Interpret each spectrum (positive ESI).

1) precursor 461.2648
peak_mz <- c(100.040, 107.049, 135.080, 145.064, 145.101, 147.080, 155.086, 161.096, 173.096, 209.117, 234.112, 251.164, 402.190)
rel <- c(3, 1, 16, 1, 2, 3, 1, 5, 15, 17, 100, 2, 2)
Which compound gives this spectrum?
Likely formula C25H33NO6 ([M+NH4]+, ion C25H37N2O6+). Likely class: Benzene and substituted derivatives. RT 9.2 min.
Peak assignments: 135.080 = C9H11O+; 161.096 = C11H13O+; 173.096 = C12H13O+; 209.117 = C12H17O3+; 234.112 = C13H16NO3+
Structure candidates for C25H33NO6 [M+NH4]+, most likely first: CC(C)OCC(O)COc1ccc(C(C)(C)c2ccc(OCC3CNC(=O)O3)cc2)cc1 (in silico), p=0.20; none of these, p=0.80

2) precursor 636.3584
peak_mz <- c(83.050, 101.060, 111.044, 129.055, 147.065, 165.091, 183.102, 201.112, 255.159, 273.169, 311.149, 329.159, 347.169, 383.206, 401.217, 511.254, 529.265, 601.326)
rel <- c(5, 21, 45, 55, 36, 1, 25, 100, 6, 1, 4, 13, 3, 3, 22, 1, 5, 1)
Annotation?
Likely formula C30H50O13 ([M+NH4]+, ion C30H54NO13+). RT 9.0 min.
Peak assignments: 83.050 = C5H7O+; 101.060 = C5H9O2+; 111.044 = C6H7O2+; 129.055 = C6H9O3+; 147.065 = C6H11O4+; 183.102 = C10H15O3+; 201.112 = C10H17O4+; 255.159 = C14H23O4+; 329.159 = C16H25O7+; 401.217 = C20H33O8+
Structure candidates for C30H50O13 [M+NH4]+, most likely first: O=C(O)CCCCC(=O)OCCCCOC(=O)CCCCC(=O)OCCCCOC(=O)CCCCC(=O)OCCCCO (in silico), p=0.19; none of these, p=0.81

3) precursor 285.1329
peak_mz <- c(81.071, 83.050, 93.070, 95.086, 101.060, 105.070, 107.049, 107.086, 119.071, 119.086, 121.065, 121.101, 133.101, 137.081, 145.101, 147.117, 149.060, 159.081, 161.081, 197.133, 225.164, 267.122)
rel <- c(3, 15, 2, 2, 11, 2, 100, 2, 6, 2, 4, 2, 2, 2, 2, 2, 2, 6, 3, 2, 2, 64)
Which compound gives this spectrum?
Ion formula C14H21O6+; adduct and structure open. RT 9.1 min.
Peak assignments: 83.050 = C5H7O+; 101.060 = C5H9O2+; 107.049 = C7H7O+; 119.071 = C5H11O3+; 121.065 = C8H9O+; 159.081 = C11H11O+; 267.122 = C14H19O5+

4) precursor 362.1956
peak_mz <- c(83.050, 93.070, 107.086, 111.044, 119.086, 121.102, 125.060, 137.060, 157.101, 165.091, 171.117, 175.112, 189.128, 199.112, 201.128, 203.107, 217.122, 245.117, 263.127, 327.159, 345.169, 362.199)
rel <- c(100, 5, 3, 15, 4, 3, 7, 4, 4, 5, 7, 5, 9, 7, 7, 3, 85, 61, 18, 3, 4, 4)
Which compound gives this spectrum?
Ion formula C20H28NO5+; adduct and structure open. RT 8.8 min.
Peak assignments: 83.050 = C5H7O+; 93.070 = C7H9+; 111.044 = C6H7O2+; 125.060 = C7H9O2+; 165.091 = C10H13O2+; 171.117 = C13H15+; 175.112 = C12H15O+; 189.128 = C13H17O+; 199.112 = C14H15O+; 201.128 = C14H17O+; 217.122 = C14H17O2+; 245.117 = C15H17O3+; 263.127 = C15H19O4+; 345.169 = C20H25O5+; 362.199 = C20H28NO5+ (precursor)

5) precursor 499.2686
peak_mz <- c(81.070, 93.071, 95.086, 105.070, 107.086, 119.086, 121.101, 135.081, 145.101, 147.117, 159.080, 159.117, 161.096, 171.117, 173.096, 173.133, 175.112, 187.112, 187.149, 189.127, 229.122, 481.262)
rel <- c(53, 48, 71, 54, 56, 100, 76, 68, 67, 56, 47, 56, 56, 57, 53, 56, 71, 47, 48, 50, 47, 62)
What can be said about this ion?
Ion formula probably C29H39O7+. RT 8.8 min.
Peak assignments: 81.070 = C6H9+; 93.071 = C7H9+; 95.086 = C7H11+; 105.070 = C8H9+; 107.086 = C8H11+; 119.086 = C9H11+; 121.101 = C9H13+; 135.081 = C9H11O+; 145.101 = C11H13+; 147.117 = C11H15+; 159.080 = C11H11O+; 159.117 = C12H15+; 161.096 = C11H13O+; 171.117 = C13H15+; 173.096 = C12H13O+; 173.133 = C13H17+; 175.112 = C12H15O+; 187.112 = C13H15O+; 187.149 = C14H19+; 189.127 = C13H17O+; 229.122 = C15H17O2+

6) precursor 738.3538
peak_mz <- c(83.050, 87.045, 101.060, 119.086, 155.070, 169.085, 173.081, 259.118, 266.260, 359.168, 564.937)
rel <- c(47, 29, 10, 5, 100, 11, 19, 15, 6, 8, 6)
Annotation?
Likely formula C33H52O17 ([M+NH4]+, ion C33H56NO17+). RT 9.4 min.
Peak assignments: 83.050 = C5H7O+; 87.045 = C4H7O2+; 101.060 = C5H9O2+; 119.086 = C9H11+; 155.070 = C8H11O3+; 169.085 = C9H13O3+; 173.081 = C8H13O4+; 259.118 = C12H19O6+

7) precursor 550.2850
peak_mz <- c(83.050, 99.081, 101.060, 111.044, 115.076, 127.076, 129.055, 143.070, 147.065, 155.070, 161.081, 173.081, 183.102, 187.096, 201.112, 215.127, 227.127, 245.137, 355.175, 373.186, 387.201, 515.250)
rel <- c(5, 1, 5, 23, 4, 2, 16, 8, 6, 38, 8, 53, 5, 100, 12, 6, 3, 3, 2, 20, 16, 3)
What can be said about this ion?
Likely formula C25H40O12 ([M+NH4]+, ion C25H44NO12+). Likely class: Carboxylic acids and derivatives. RT 8.9 min.
Peak assignments: 83.050 = C5H7O+; 101.060 = C5H9O2+; 111.044 = C6H7O2+; 115.076 = C6H11O2+; 129.055 = C6H9O3+; 143.070 = C7H11O3+; 147.065 = C6H11O4+; 155.070 = C8H11O3+; 161.081 = C7H13O4+; 173.081 = C8H13O4+; 183.102 = C10H15O3+; 187.096 = C9H15O4+; 201.112 = C10H17O4+; 215.127 = C11H19O4+; 373.186 = C18H29O8+; 387.201 = C19H31O8+

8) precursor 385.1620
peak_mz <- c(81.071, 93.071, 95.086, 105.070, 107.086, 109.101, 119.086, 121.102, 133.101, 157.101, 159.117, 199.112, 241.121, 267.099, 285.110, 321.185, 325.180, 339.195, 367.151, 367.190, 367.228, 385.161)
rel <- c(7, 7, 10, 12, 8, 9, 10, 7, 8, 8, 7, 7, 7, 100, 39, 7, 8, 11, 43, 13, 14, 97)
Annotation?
Likely formula C20H26O6 ([M+Na]+, ion C20H26NaO6+). RT 8.8 min.
Peak assignments: 81.071 = C6H9+; 93.071 = C7H9+; 95.086 = C7H11+; 105.070 = C8H9+; 107.086 = C8H11+; 109.101 = C8H13+; 119.086 = C9H11+; 121.102 = C9H13+; 133.101 = C10H13+; 157.101 = C12H13+; 159.117 = C12H15+; 199.112 = C14H15O+; 241.121 = C14H18NaO2+; 267.099 = C15H16NaO3+; 285.110 = C15H18NaO4+; 367.151 = C20H24NaO5+; 385.161 = C20H26NaO6+ (precursor)

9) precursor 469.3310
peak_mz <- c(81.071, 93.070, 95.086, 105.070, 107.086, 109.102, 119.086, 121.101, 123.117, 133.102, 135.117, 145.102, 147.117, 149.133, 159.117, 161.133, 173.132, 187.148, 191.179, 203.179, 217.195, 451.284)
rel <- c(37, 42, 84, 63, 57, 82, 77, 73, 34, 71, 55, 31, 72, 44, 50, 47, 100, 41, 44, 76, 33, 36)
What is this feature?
Likely formula C30H44O4 ([M+H]+, ion C30H45O4+). RT 9.3 min.
Peak assignments: 81.071 = C6H9+; 93.070 = C7H9+; 95.086 = C7H11+; 105.070 = C8H9+; 107.086 = C8H11+; 109.102 = C8H13+; 119.086 = C9H11+; 121.101 = C9H13+; 123.117 = C9H15+; 133.102 = C10H13+; 135.117 = C10H15+; 145.102 = C11H13+; 147.117 = C11H15+; 149.133 = C11H17+; 159.117 = C12H15+; 161.133 = C12H17+; 173.132 = C13H17+; 187.148 = C14H19+; 191.179 = C14H23+; 203.179 = C15H23+; 217.195 = C16H25+
Structure candidates for C30H44O4 [M+H]+, most likely first: CC1(C(=O)O)CCC2(C)CCC3(C)C(=C2C1)CC(=O)C1C2(C)CCC(=O)C(C)(C)C2CCC13C, p=0.08; CC1(C)CCC23CCC4(C)C(CCC5C6(C)CC(=O)C(=O)C(C)(C)C6CCC54C)C2C1OC3=O, p=0.03; none of these, p=0.89

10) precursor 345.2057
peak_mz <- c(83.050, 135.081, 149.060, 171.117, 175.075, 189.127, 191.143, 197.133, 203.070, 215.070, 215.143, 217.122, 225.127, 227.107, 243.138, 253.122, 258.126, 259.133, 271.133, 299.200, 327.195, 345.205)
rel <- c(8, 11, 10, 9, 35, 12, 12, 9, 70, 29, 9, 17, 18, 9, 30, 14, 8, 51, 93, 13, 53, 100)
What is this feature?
Ion formula C21H29O4+; adduct and structure open. RT 9.3 min.
Peak assignments: 83.050 = C5H7O+; 135.081 = C9H11O+; 149.060 = C9H9O2+; 171.117 = C13H15+; 175.075 = C11H11O2+; 189.127 = C13H17O+; 191.143 = C13H19O+; 197.133 = C15H17+; 203.070 = C12H11O3+; 215.070 = C13H11O3+; 215.143 = C15H19O+; 217.122 = C14H17O2+; 225.127 = C16H17O+; 227.107 = C15H15O2+; 243.138 = C16H19O2+; 259.133 = C16H19O3+; 271.133 = C17H19O3+; 299.200 = C20H27O2+; 345.205 = C21H29O4+ (precursor)

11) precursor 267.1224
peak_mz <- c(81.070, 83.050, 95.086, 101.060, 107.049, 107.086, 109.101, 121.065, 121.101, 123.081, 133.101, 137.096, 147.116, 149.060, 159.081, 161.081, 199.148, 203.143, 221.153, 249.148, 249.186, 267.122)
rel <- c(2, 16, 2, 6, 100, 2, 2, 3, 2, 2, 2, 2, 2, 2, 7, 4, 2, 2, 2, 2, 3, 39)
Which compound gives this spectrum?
Ion formula C14H19O5+; adduct and structure open. RT 9.0 min.
Peak assignments: 83.050 = C5H7O+; 101.060 = C5H9O2+; 107.049 = C7H7O+; 159.081 = C11H11O+; 267.122 = C14H19O5+ (precursor)

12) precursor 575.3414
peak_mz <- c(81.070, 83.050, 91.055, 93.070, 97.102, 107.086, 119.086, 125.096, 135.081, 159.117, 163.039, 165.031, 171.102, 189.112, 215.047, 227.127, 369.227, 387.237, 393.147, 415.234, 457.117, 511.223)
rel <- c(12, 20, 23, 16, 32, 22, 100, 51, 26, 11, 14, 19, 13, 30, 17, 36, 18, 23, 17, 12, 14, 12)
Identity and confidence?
Ion formula C29H51O11+; adduct and structure open. This ion alone may not settle the call. RT 9.4 min.
Peak assignments: 81.070 = C6H9+; 83.050 = C5H7O+; 91.055 = C7H7+; 93.070 = C7H9+; 97.102 = C7H13+; 107.086 = C8H11+; 119.086 = C9H11+; 125.096 = C8H13O+; 135.081 = C9H11O+; 159.117 = C12H15+; 163.039 = C9H7O3+; 171.102 = C9H15O3+; 189.112 = C9H17O4+; 369.227 = C20H33O6+; 387.237 = C20H35O7+; 415.234 = C21H35O8+

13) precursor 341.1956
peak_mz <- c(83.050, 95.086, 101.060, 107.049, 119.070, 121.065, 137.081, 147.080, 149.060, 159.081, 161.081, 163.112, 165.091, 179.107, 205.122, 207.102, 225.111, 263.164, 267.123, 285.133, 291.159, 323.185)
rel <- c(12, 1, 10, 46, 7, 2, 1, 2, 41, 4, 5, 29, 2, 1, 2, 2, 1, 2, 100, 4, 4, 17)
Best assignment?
Ion formula C18H29O6+; adduct and structure open. RT 9.1 min.
Peak assignments: 83.050 = C5H7O+; 101.060 = C5H9O2+; 107.049 = C7H7O+; 119.070 = C5H11O3+; 149.060 = C9H9O2+; 161.081 = C7H13O4+; 163.112 = C11H15O+; 267.123 = C14H19O5+; 323.185 = C18H27O5+

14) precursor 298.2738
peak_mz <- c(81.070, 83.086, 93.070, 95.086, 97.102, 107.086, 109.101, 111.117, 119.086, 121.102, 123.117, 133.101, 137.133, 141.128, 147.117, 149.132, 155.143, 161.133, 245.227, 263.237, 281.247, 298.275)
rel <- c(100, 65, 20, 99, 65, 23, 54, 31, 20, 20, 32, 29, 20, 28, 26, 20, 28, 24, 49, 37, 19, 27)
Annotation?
Ion formula C18H36NO2+; adduct and structure open. RT 9.3 min.
Peak assignments: 81.070 = C6H9+; 83.086 = C6H11+; 93.070 = C7H9+; 95.086 = C7H11+; 97.102 = C7H13+; 107.086 = C8H11+; 109.101 = C8H13+; 111.117 = C8H15+; 119.086 = C9H11+; 121.102 = C9H13+; 123.117 = C9H15+; 133.101 = C10H13+; 137.133 = C10H17+; 141.128 = C9H17O+; 147.117 = C11H15+; 149.132 = C11H17+; 155.143 = C10H19O+; 161.133 = C12H17+; 245.227 = C18H29+; 263.237 = C18H31O+; 281.247 = C18H33O2+; 298.275 = C18H36NO2+ (precursor)

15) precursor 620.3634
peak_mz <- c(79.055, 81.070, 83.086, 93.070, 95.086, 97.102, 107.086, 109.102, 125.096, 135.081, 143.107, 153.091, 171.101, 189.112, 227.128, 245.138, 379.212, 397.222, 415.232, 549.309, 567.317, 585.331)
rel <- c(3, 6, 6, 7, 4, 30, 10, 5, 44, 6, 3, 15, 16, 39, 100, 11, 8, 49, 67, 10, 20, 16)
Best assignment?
Ion formula probably C30H54NO12+. RT 9.5 min.
Peak assignments: 81.070 = C6H9+; 83.086 = C6H11+; 93.070 = C7H9+; 97.102 = C7H13+; 107.086 = C8H11+; 109.102 = C8H13+; 125.096 = C8H13O+; 135.081 = C9H11O+; 153.091 = C9H13O2+; 171.101 = C9H15O3+; 189.112 = C9H17O4+; 227.128 = C12H19O4+; 245.138 = C12H21O5+; 397.222 = C21H33O7+; 415.232 = C21H35O8+; 567.317 = C30H47O10+

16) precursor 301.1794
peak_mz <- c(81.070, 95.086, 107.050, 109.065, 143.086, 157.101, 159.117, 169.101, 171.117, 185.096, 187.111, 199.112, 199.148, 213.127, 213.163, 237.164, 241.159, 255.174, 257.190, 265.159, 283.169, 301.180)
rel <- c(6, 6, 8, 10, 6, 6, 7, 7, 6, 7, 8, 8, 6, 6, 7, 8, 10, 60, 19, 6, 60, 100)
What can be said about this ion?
Ion formula C19H25O3+; adduct and structure open. RT 9.3 min.
Peak assignments: 81.070 = C6H9+; 95.086 = C7H11+; 107.050 = C7H7O+; 109.065 = C7H9O+; 143.086 = C11H11+; 157.101 = C12H13+; 159.117 = C12H15+; 169.101 = C13H13+; 171.117 = C13H15+; 185.096 = C13H13O+; 187.111 = C13H15O+; 199.112 = C14H15O+; 199.148 = C15H19+; 213.127 = C15H17O+; 237.164 = C18H21+; 241.159 = C17H21O+; 255.174 = C18H23O+; 257.190 = C18H25O+; 265.159 = C19H21O+; 283.169 = C19H23O2+; 301.180 = C19H25O3+ (precursor)

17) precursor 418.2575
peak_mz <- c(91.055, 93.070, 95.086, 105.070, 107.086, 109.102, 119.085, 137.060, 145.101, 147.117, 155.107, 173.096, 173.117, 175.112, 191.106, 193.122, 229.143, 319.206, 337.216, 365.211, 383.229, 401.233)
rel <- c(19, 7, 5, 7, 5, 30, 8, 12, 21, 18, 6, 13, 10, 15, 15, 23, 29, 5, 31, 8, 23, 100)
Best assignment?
Likely formula C24H32O5 ([M+NH4]+, ion C24H36NO5+). RT 9.2 min.
Peak assignments: 91.055 = C7H7+; 93.070 = C7H9+; 95.086 = C7H11+; 105.070 = C8H9+; 107.086 = C8H11+; 109.102 = C8H13+; 119.085 = C9H11+; 137.060 = C8H9O2+; 145.101 = C11H13+; 147.117 = C11H15+; 155.107 = C9H15O2+; 173.096 = C12H13O+; 173.117 = C9H17O3+; 175.112 = C12H15O+; 191.106 = C12H15O2+; 193.122 = C12H17O2+; 229.143 = C12H21O4+; 319.206 = C23H27O+; 365.211 = C24H29O3+; 401.233 = C24H33O5+

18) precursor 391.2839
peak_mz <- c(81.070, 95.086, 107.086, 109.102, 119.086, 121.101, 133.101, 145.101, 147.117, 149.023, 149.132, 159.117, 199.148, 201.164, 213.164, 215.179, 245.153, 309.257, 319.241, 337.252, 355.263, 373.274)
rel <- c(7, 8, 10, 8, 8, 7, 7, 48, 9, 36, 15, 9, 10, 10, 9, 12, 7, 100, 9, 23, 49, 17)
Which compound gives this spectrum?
Level 2: 12-Ketolithocholic acid | C24H38O4 | [M+H]+ | CC(CCC(=O)O)C1CCC2C3CCC4CC(O)CCC4(C)C3CC(=O)C12C. RT 9.3 min.
Peak assignments: 81.070 = C6H9+; 95.086 = C7H11+; 107.086 = C8H11+; 109.102 = C8H13+; 119.086 = C9H11+; 121.101 = C9H13+; 133.101 = C10H13+; 145.101 = C11H13+; 147.117 = C11H15+; 149.132 = C11H17+; 159.117 = C12H15+; 199.148 = C15H19+; 201.164 = C15H21+; 213.164 = C16H21+; 215.179 = C16H23+; 245.153 = C16H21O2+; 309.257 = C23H33+; 337.252 = C24H33O+; 355.263 = C24H35O2+; 373.274 = C24H37O3+

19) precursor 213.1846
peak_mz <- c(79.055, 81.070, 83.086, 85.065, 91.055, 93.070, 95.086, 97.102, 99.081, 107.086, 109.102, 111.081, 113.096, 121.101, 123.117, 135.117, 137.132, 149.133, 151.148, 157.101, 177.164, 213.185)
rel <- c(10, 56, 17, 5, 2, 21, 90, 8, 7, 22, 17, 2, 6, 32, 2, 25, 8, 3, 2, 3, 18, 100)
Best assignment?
Likely formula C13H24O2 ([M+H]+, ion C13H25O2+). RT 9.3 min.
Peak assignments: 79.055 = C6H7+; 81.070 = C6H9+; 83.086 = C6H11+; 85.065 = C5H9O+; 93.070 = C7H9+; 95.086 = C7H11+; 97.102 = C7H13+; 99.081 = C6H11O+; 107.086 = C8H11+; 109.102 = C8H13+; 113.096 = C7H13O+; 135.117 = C10H15+; 137.132 = C10H17+; 177.164 = C13H21+; 213.185 = C13H25O2+ (precursor)

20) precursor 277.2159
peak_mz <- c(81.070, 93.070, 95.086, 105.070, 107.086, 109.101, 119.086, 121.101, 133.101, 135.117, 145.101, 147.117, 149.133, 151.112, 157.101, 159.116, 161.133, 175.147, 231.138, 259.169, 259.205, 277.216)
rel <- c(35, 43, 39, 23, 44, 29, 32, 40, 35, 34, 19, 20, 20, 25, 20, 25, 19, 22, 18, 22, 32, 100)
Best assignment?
Ion formula C18H29O2+; adduct and structure open. RT 9.2 min.
Peak assignments: 81.070 = C6H9+; 93.070 = C7H9+; 95.086 = C7H11+; 105.070 = C8H9+; 107.086 = C8H11+; 109.101 = C8H13+; 119.086 = C9H11+; 121.101 = C9H13+; 133.101 = C10H13+; 135.117 = C10H15+; 145.101 = C11H13+; 147.117 = C11H15+; 149.133 = C11H17+; 151.112 = C10H15O+; 159.116 = C12H15+; 161.133 = C12H17+; 175.147 = C13H19+; 259.205 = C18H27O+; 277.216 = C18H29O2+ (precursor)

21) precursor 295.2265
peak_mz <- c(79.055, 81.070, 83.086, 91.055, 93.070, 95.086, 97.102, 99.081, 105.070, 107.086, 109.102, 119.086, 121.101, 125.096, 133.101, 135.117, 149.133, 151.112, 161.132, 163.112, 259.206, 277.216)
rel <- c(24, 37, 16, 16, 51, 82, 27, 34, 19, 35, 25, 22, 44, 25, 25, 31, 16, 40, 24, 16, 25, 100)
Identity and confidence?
Likely formula C18H30O3 ([M+H]+, ion C18H31O3+). RT 9.2 min.
Peak assignments: 79.055 = C6H7+; 81.070 = C6H9+; 83.086 = C6H11+; 91.055 = C7H7+; 93.070 = C7H9+; 95.086 = C7H11+; 97.102 = C7H13+; 99.081 = C6H11O+; 105.070 = C8H9+; 107.086 = C8H11+; 109.102 = C8H13+; 119.086 = C9H11+; 121.101 = C9H13+; 125.096 = C8H13O+; 133.101 = C10H13+; 135.117 = C10H15+; 149.133 = C11H17+; 151.112 = C10H15O+; 161.132 = C12H17+; 163.112 = C11H15O+; 259.206 = C18H27O+; 277.216 = C18H29O2+

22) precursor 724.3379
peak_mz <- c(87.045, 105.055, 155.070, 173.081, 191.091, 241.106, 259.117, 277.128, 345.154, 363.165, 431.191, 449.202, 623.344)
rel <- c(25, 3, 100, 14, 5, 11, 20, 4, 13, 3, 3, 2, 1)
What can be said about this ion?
Likely formula C32H50O17 ([M+NH4]+, ion C32H54NO17+). RT 9.1 min.
Peak assignments: 87.045 = C4H7O2+; 155.070 = C8H11O3+; 173.081 = C8H13O4+; 191.091 = C8H15O5+; 259.117 = C12H19O6+; 345.154 = C16H25O8+
Structure candidates for C32H50O17 [M+NH4]+, most likely first: CC(O)CC(=O)OC(C)CC(=O)OC(C)CC(=O)OC(C)CC(=O)OC(C)CC(=O)OC(C)CC(=O)OC(C)CC(=O)OC(C)CC(=O)O (in silico), p=0.24; none of these, p=0.76

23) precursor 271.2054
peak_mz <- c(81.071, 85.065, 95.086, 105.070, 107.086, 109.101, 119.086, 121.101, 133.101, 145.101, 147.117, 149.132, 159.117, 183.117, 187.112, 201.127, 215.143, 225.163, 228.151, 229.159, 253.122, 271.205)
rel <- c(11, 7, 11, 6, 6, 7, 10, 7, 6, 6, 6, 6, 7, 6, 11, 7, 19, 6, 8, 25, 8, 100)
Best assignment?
Ion formula C19H27O+; adduct and structure open. RT 9.2 min.
Peak assignments: 81.071 = C6H9+; 85.065 = C5H9O+; 95.086 = C7H11+; 105.070 = C8H9+; 107.086 = C8H11+; 109.101 = C8H13+; 119.086 = C9H11+; 121.101 = C9H13+; 133.101 = C10H13+; 145.101 = C11H13+; 147.117 = C11H15+; 149.132 = C11H17+; 159.117 = C12H15+; 183.117 = C14H15+; 187.112 = C13H15O+; 201.127 = C14H17O+; 215.143 = C15H19O+; 228.151 = C16H20O+•; 229.159 = C16H21O+; 271.205 = C19H27O+ (precursor)

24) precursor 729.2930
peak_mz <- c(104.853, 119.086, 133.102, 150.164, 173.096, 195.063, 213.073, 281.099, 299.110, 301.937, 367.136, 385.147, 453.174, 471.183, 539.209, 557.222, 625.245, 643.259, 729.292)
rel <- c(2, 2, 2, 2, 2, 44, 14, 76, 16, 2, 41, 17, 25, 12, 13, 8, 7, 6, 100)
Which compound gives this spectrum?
Likely formula C32H50O17 ([M+Na]+, ion C32H50NaO17+). Likely class: Carboxylic acids and derivatives. RT 9.1 min.
Peak assignments: 195.063 = C8H12NaO4+; 213.073 = C8H14NaO5+; 281.099 = C12H18NaO6+; 299.110 = C12H20NaO7+; 367.136 = C16H24NaO8+; 385.147 = C16H26NaO9+; 453.174 = C20H30NaO10+; 471.183 = C20H32NaO11+; 557.222 = C24H38NaO13+; 643.259 = C28H44NaO15+; 729.292 = C32H50NaO17+ (precursor)
Structure candidates for C32H50O17 [M+Na]+, most likely first: CC(O)CC(=O)OC(C)CC(=O)OC(C)CC(=O)OC(C)CC(=O)OC(C)CC(=O)OC(C)CC(=O)OC(C)CC(=O)OC(C)CC(=O)O (in silico), p=0.23; none of these, p=0.77

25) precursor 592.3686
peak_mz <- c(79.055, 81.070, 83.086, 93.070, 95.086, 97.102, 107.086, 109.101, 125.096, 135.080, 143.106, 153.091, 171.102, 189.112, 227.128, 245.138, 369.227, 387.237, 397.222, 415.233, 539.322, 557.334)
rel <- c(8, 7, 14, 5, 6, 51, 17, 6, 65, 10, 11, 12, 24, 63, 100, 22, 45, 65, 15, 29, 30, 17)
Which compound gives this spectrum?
Likely formula C29H50O11 ([M+NH4]+, ion C29H54NO11+). RT 9.4 min.
Peak assignments: 79.055 = C6H7+; 81.070 = C6H9+; 83.086 = C6H11+; 93.070 = C7H9+; 95.086 = C7H11+; 97.102 = C7H13+; 107.086 = C8H11+; 109.101 = C8H13+; 125.096 = C8H13O+; 135.080 = C9H11O+; 143.106 = C8H15O2+; 153.091 = C9H13O2+; 171.102 = C9H15O3+; 189.112 = C9H17O4+; 227.128 = C12H19O4+; 245.138 = C12H21O5+; 369.227 = C20H33O6+; 387.237 = C20H35O7+; 415.233 = C21H35O8+; 539.322 = C29H47O9+; 557.334 = C29H49O10+

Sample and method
Source given for the study: environmental samples
MS platform: Q Exactive
Preparation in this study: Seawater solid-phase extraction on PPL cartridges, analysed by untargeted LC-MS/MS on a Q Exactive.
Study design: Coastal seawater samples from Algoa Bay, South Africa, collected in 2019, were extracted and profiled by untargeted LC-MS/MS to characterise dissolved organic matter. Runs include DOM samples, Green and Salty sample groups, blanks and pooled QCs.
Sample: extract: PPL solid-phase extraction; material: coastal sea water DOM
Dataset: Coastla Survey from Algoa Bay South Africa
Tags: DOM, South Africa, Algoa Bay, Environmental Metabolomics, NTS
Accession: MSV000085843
